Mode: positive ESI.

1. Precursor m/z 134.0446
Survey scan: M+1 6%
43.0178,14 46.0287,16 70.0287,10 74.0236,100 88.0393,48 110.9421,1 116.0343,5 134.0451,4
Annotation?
Aspartic acid, C4H7NO4, [M+H]+, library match (level 2). SMILES NC(CC(=O)O)C(=O)O. Class: Organic acids and derivatives > Carboxylic acids and derivatives. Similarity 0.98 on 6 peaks. Observed at 11.9 min. Energy setting: 50.
Peak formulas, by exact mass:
- 43.0178: C2H3O+ loss of C2H5NO3
- 46.0287: CH4NO+ loss of C3H4O3
- 70.0287: C3H4NO+ loss of CH2O2 + H2O
- 74.0236: C2H4NO2+ loss of C2H4O2
- 88.0393: C3H6NO2+ loss of CH2O2
- 116.0343: C4H6NO3+ loss of H2O
- 134.0451: C4H8NO4+ precursor

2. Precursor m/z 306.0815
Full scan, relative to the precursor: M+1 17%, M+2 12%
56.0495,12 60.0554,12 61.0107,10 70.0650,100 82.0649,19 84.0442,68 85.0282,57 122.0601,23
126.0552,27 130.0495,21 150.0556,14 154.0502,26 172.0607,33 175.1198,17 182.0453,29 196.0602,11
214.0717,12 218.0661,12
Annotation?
C11H16NO9+; most likely C11H15NO9 as [M+H]+. No structure assigned. Confidence 0.75. Observed at 11.9 min. Energy setting: 50.
Peak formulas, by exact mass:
- 56.0495: C3H6N+
- 70.0650: C4H8N+
- 82.0649: C5H8N+
- 84.0442: C4H6NO+
- 85.0282: C4H5O2+
- 122.0601: C7H8NO+
- 126.0552: C6H8NO2+
- 130.0495: C5H8NO3+
- 150.0556: C8H8NO2+
- 154.0502: C7H8NO3+
- 172.0607: C7H10NO4+
- 182.0453: C8H8NO4+
- 196.0602: C9H10NO4+
- 214.0717: C9H12NO5+ loss of C2H4O4
- 218.0661: C8H12NO6+ loss of C3H4O3

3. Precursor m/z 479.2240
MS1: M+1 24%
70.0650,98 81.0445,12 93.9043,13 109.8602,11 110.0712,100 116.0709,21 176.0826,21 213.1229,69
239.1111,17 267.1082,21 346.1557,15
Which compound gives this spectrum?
C21H31N6O7+; most likely C21H30N6O7 as [M+H]+. No structure assigned. Confidence 0.98. Observed at 11.9 min. Energy setting: 50.
Peak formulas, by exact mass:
- 70.0650: C4H8N+
- 81.0445: C4H5N2+
- 110.0712: C5H8N3+
- 116.0709: C5H10NO2+
- 176.0826: C9H10N3O+
- 213.1229: C10H17N2O3+
- 267.1082: C11H15N4O4+

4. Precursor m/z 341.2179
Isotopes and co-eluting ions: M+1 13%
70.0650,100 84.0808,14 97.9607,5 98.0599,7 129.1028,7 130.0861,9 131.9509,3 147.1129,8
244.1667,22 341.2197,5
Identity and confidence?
[M+H]+, C16H28N4O4, NCCCCC(NC(=O)C1CCCN1C(=O)C1CCCN1)C(=O)O, prolylprolyllysine [level 2]. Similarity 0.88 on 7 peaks. Observed at 11.8 min. Energy setting: 50.
Peak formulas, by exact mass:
- 70.0650: C4H8N+ pyrrolinium (proline/pyrrolidine immonium)
- 84.0808: C5H10N+
- 98.0599: C5H8NO+ (*C(=O)C1CCCN1)
- 129.1028: C6H13N2O+
- 130.0861: C6H12NO2+ (*C(CCCCN)C(=O)O)
- 147.1129: C6H15N2O2+ (*NC(CCCCN)C(=O)O)
- 341.2197: C16H29N4O4+ precursor

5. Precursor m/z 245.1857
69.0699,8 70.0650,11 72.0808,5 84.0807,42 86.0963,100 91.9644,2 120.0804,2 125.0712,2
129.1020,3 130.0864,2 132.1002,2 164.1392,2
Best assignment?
[M+H]+ of C12H24N2O3. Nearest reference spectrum H-Leu-Ile-OH, CCC(C)C(NC(=O)C(N)CC(C)C)C(=O)O; the fit is partial, so an isomer is as likely. The spectrum does not separate it from Leucylleucine (CC(C)CC(N)C(=O)NC(CC(C)C)C(=O)O). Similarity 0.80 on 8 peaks. Observed at 11.9 min. Energy setting: 50.
Peak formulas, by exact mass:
- 69.0699: C5H9+
- 70.0650: C4H8N+
- 72.0808: C4H10N+
- 84.0807: C5H10N+
- 86.0963: C5H12N+
- 120.0804: C8H10N+
- 129.1020: C6H13N2O+

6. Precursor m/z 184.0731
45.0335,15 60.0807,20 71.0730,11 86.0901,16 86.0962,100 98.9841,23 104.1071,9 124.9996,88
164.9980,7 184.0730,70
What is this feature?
Ion formula C5H15NO4P+; adduct and structure open. Confidence 1.00. Observed at 11.9 min. Energy setting: 50.
Peak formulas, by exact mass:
- 45.0335: C2H5O+
- 60.0807: C3H10N+
- 86.0962: C5H12N+ loss of H3PO4
- 98.9841: H4O4P+ loss of C5H11N
- 104.1071: C5H14NO+ loss of HPO3
- 124.9996: C2H6O4P+ loss of C3H9N
- 184.0730: C5H15NO4P+ precursor

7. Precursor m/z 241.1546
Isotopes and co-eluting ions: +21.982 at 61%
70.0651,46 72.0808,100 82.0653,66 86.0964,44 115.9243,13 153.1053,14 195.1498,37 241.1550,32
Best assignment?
Ion formula C12H21N2O3+; adduct and structure open. Class: Carboxylic acids and derivatives. Confidence 1.00. Observed at 11.9 min. Energy setting: 50.
Peak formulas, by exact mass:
- 70.0651: C4H8N+
- 72.0808: C4H10N+
- 82.0653: C5H8N+
- 86.0964: C5H12N+
- 195.1498: C11H19N2O+ loss of CH2O2
- 241.1550: C12H21N2O3+ precursor

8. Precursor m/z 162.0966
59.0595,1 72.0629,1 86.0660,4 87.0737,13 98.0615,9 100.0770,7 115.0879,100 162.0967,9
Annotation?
Unassigned. Observed at 11.9 min. Energy setting: 50.

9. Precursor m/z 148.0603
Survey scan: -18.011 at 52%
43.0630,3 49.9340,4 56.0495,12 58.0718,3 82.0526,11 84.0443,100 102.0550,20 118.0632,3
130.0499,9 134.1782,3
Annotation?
Ion formula C5H10NO4+; adduct and structure open. Class: Carboxylic acids and derivatives. May be an in-source fragment. Confidence 1.00. Observed at 11.9 min. Energy setting: 50.
Peak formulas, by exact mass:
- 56.0495: C3H6N+ loss of C2H4O4
- 84.0443: C4H6NO+ loss of CH2O2 + H2O
- 102.0550: C4H8NO2+ loss of CH2O2
- 130.0499: C5H8NO3+ loss of H2O

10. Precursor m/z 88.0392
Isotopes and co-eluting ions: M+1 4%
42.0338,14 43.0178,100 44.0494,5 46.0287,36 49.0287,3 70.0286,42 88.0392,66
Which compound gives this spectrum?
Ion formula C3H6NO2+; adduct and structure open. May be an in-source fragment. Confidence 0.99. Observed at 11.9 min. Energy setting: 50.
Peak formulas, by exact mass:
- 42.0338: C2H4N+ loss of CH2O2
- 43.0178: C2H3O+ loss of CH3NO
- 44.0494: C2H6N+ loss of CO2
- 46.0287: CH4NO+ loss of C2H2O
- 70.0286: C3H4NO+ loss of H2O
- 88.0392: C3H6NO2+ precursor

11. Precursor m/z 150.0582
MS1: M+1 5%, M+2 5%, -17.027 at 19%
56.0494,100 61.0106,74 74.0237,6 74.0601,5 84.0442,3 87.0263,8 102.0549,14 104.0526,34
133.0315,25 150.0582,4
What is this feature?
[M+H]+ of Methionine (C5H11NO2S); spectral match. CSCCC(N)C(=O)O. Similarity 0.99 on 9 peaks. Observed at 11.9 min. Energy setting: 50.
Peak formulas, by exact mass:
- 56.0494: C3H6N+ loss of C2H6O2S
- 61.0106: C2H5S+ loss of C3H7NO2
- 74.0237: C2H4NO2+ loss of C3H8S
- 74.0601: C3H8NO+ loss of C2H4OS
- 84.0442: C4H6NO+ loss of CH6OS
- 87.0263: C4H7S+ loss of CH5NO2
- 102.0549: C4H8NO2+ loss of CH4S
- 104.0526: C4H10NS+ loss of CH2O2
- 133.0315: C5H9O2S+ loss of NH3
- 150.0582: C5H12NO2S+ precursor

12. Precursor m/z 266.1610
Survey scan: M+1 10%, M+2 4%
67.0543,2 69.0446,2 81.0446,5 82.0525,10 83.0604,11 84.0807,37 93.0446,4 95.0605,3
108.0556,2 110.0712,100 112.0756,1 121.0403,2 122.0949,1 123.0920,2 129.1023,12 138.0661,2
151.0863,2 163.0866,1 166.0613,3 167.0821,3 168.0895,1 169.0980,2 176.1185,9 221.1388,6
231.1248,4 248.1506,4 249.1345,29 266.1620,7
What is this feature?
Ion formula C12H20N5O2+; adduct and structure open. Class: Carboxylic acids and derivatives. Confidence 0.95. Observed at 11.9 min. Energy setting: 50.
Peak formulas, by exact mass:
- 81.0446: C4H5N2+
- 83.0604: C4H7N2+
- 84.0807: C5H10N+
- 110.0712: C5H8N3+
- 129.1023: C6H13N2O+
- 176.1185: C10H14N3+ loss of C2H6N2O2
- 231.1248: C12H15N4O+ loss of H2O + NH3
- 248.1506: C12H18N5O+ loss of H2O
- 249.1345: C12H17N4O2+ loss of NH3
- 266.1620: C12H20N5O2+ precursor

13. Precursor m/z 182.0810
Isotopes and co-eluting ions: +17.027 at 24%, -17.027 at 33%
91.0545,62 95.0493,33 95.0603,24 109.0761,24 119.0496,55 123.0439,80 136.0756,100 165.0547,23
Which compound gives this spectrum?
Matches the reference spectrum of Tyrosine. Formula C9H11NO3, ion [M+H]+, structure NC(Cc1ccc(O)cc1)C(=O)O. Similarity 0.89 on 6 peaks. Observed at 11.9 min. Energy setting: 50.
Peak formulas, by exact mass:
- 91.0545: C7H7+ loss of C2H5NO3
- 95.0493: C6H7O+ loss of C3H5NO2
- 119.0496: C8H7O+ loss of CH5NO2
- 123.0439: C7H7O2+ loss of C2H5NO
- 136.0756: C8H10NO+ loss of CH2O2
- 165.0547: C9H9O3+ loss of NH3

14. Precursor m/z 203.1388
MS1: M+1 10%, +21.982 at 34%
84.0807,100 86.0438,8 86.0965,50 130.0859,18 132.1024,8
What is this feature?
Ion formula C9H19N2O3+; adduct and structure open. Confidence 0.99. Observed at 11.9 min. Energy setting: 50.
Peak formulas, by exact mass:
- 84.0807: C5H10N+
- 86.0965: C5H12N+
- 130.0859: C6H12NO2+ loss of C3H7NO
- 132.1024: C6H14NO2+ loss of C3H5NO
Chance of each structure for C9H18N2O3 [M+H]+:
- Ala-Ile, CCC(C)C(NC(=O)C(C)N)C(=O)O 15%
- Ala-Leu, CC(C)CC(NC(=O)C(C)N)C(=O)O 5%
- H-Beta-Ala-Leu-OH, CC(C)CC(NC(=O)CCN)C(=O)O 4%
- none of these 76%

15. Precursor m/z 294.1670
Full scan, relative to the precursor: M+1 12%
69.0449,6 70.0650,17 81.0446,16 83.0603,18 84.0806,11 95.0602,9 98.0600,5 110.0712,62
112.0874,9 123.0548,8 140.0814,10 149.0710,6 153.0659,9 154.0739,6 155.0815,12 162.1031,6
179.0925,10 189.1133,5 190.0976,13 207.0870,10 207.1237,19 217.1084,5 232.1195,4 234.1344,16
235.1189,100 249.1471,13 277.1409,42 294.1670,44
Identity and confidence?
C12H20N7O2+; most likely C12H19N7O2 as [M+H]+. No structure assigned. Class: Carboxylic acids and derivatives. Confidence 0.96. Observed at 11.8 min. Energy setting: 50.
Peak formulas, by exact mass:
- 69.0449: C3H5N2+
- 70.0650: C4H8N+
- 81.0446: C4H5N2+
- 83.0603: C4H7N2+
- 84.0806: C5H10N+
- 95.0602: C5H7N2+
- 98.0600: C5H8NO+
- 110.0712: C5H8N3+
- 112.0874: C5H10N3+
- 123.0548: C6H7N2O+
- 140.0814: C6H10N3O+
- 149.0710: C8H9N2O+
- 153.0659: C7H9N2O2+
- 155.0815: C7H11N2O2+
- 162.1031: C9H12N3+
- 179.0925: C8H11N4O+
- 189.1133: C10H13N4+
- 190.0976: C10H12N3O+
- 207.0870: C9H11N4O2+ loss of C3H9N3
- 207.1237: C10H15N4O+ loss of C2H5N3O
- 217.1084: C11H13N4O+ loss of CH7N3O
- 232.1195: C11H14N5O+ loss of CH6N2O
- 234.1344: C11H16N5O+ loss of CH4N2O
- 235.1189: C11H15N4O2+ loss of CH5N3
- 277.1409: C12H17N6O2+ loss of NH3
- 294.1670: C12H20N7O2+ precursor

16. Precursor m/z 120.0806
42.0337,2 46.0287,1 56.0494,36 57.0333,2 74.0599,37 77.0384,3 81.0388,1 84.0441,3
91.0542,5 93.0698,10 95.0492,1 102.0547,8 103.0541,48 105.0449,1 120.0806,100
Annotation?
Ion formula C8H10N+; adduct and structure open. May be an in-source fragment. Confidence 1.00. Observed at 11.9 min. Energy setting: 50.
Peak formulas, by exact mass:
- 56.0494: C3H6N+ loss of C5H4
- 77.0384: C6H5+ loss of C2H5N
- 91.0542: C7H7+ loss of CH3N
- 93.0698: C7H9+ loss of HCN
- 103.0541: C8H7+ loss of NH3
- 120.0806: C8H10N+ precursor

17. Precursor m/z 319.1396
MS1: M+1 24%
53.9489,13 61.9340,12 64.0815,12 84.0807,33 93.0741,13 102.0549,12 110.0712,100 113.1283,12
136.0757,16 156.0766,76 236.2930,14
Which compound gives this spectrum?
C15H19N4O4+; most likely C15H18N4O4 as [M+H]+. No structure assigned. Class: Carboxylic acids and derivatives. Confidence 0.94. Observed at 11.9 min. Energy setting: 50.
Peak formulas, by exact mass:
- 84.0807: C5H10N+
- 102.0549: C4H8NO2+
- 110.0712: C5H8N3+
- 136.0757: C8H10NO+
- 156.0766: C6H10N3O2+
Chance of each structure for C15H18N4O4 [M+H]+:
- YH dipeptide, NC(Cc1ccc(O)cc1)C(=O)NC(Cc1cnc[nH]1)C(=O)O 48%
- histidyltyrosine, NC(Cc1cnc[nH]1)C(=O)NC(Cc1ccc(O)cc1)C(=O)O 10%
- none of these 42%

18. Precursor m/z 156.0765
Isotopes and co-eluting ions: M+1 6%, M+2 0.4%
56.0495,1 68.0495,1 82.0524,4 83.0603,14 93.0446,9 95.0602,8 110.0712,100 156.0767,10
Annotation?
[M+H]+ of histidine (C6H9N3O2); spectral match. NC(Cc1cnc[nH]1)C(=O)O. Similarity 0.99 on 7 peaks. Co-elutes with scan 17, which gives this ion as a fragment: possibly formed in the source. Observed at 11.9 min. Energy setting: 50.
Peak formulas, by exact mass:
- 56.0495: C3H6N+
- 68.0495: C4H6N+ loss of C2H4N2O2
- 83.0603: C4H7N2+ (*Cc1cnc[nH]1)
- 93.0446: C5H5N2+ loss of CH5NO2
- 95.0602: C5H7N2+ loss of CH3NO2
- 110.0712: C5H8N3+ histidine immonium
- 156.0767: C6H10N3O2+ precursor

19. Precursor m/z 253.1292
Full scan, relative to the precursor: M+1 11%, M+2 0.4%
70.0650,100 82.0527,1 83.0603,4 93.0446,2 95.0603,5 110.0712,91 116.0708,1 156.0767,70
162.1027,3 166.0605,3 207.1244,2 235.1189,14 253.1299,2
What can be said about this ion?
Ion formula C11H17N4O3+; adduct and structure open. Class: Carboxylic acids and derivatives. Confidence 1.00. Observed at 11.9 min. Energy setting: 50.
Peak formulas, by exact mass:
- 70.0650: C4H8N+
- 83.0603: C4H7N2+
- 95.0603: C5H7N2+
- 110.0712: C5H8N3+
- 156.0767: C6H10N3O2+ loss of C5H7NO
- 235.1189: C11H15N4O2+ loss of H2O
- 253.1299: C11H17N4O3+ precursor

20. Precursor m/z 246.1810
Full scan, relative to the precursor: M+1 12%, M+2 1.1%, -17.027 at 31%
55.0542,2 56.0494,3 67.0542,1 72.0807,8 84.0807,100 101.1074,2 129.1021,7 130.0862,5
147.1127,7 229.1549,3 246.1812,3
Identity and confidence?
C11H24N3O3+; most likely C11H23N3O3 as [M+H]+. No structure assigned. Class: Carboxylic acids and derivatives. Confidence 1.00. Observed at 11.9 min. Energy setting: 50.
Peak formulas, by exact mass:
- 72.0807: C4H10N+
- 84.0807: C5H10N+
- 129.1021: C6H13N2O+
- 130.0862: C6H12NO2+
- 147.1127: C6H15N2O2+ loss of C5H9NO
- 246.1812: C11H24N3O3+ precursor
Chance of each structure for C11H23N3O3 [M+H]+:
- Lysylvaline, CC(C)C(NC(=O)C(N)CCCCN)C(=O)O 30%
- Valyllysine, CC(C)C(N)C(=O)NC(CCCCN)C(=O)O 5%
- none of these 65%

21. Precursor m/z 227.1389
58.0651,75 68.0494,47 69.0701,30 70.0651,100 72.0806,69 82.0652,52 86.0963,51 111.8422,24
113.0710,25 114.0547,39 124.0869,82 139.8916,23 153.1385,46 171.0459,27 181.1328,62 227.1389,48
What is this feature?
C11H19N2O3+; most likely C11H18N2O3 as [M+H]+. No structure assigned. Class: Carboxylic acids and derivatives. Confidence 0.94. Observed at 11.8 min. Energy setting: 50.
Peak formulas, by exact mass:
- 58.0651: C3H8N+
- 68.0494: C4H6N+
- 69.0701: C5H9+
- 70.0651: C4H8N+
- 72.0806: C4H10N+
- 82.0652: C5H8N+
- 86.0963: C5H12N+
- 113.0710: C5H9N2O+
- 114.0547: C5H8NO2+
- 153.1385: C9H17N2+ loss of C2H2O3
- 181.1328: C10H17N2O+ loss of CH2O2
- 227.1389: C11H19N2O3+ precursor
Chance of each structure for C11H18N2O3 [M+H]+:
- cyclo(L-Leu-L-4-Hyp), CC(C)CC1NC(=O)C2CC(O)CN2C1=O 12%
- CC(C)CC1NC(=O)C2C(O)CCN2C1=O 10%
- CCC(C)C1NC(=O)C2C(O)CCN2C1=O 7%
- CCC(C)C1NC(=O)C2CCC(O)N2C1=O 4%
- Staphyloamide A, CCC(C)C1NC(=O)C2(O)CCCN2C1=O 4%
- none of these 63%

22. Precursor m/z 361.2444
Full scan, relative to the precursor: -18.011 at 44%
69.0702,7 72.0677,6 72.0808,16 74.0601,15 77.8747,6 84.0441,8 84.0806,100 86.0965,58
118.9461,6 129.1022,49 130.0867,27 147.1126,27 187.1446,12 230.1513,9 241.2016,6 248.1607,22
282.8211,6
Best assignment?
C16H33N4O5+; most likely C16H32N4O5 as [M+H]+. No structure assigned. Class: Polypeptides. Confidence 0.99. Observed at 11.9 min. Energy setting: 50.
Peak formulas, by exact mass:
- 69.0702: C5H9+
- 72.0808: C4H10N+
- 74.0601: C3H8NO+
- 84.0441: C4H6NO+
- 84.0806: C5H10N+
- 86.0965: C5H12N+
- 129.1022: C6H13N2O+
- 130.0867: C6H12NO2+
- 147.1126: C6H15N2O2+
- 187.1446: C9H19N2O2+
- 241.2016: C12H25N4O+
- 248.1607: C10H22N3O4+
Chance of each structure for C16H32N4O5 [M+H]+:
- isoleucylthreonyllysine, CCC(C)C(N)C(=O)NC(C(=O)NC(CCCCN)C(=O)O)C(C)O 47%
- leucylthreonyllysine, CC(C)CC(N)C(=O)NC(C(=O)NC(CCCCN)C(=O)O)C(C)O 5%
- none of these 48%

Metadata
MS platform: Thermo Orbitrap Exploris 240
Run type: pooled QC
Run details: material: Bacterial cells
Data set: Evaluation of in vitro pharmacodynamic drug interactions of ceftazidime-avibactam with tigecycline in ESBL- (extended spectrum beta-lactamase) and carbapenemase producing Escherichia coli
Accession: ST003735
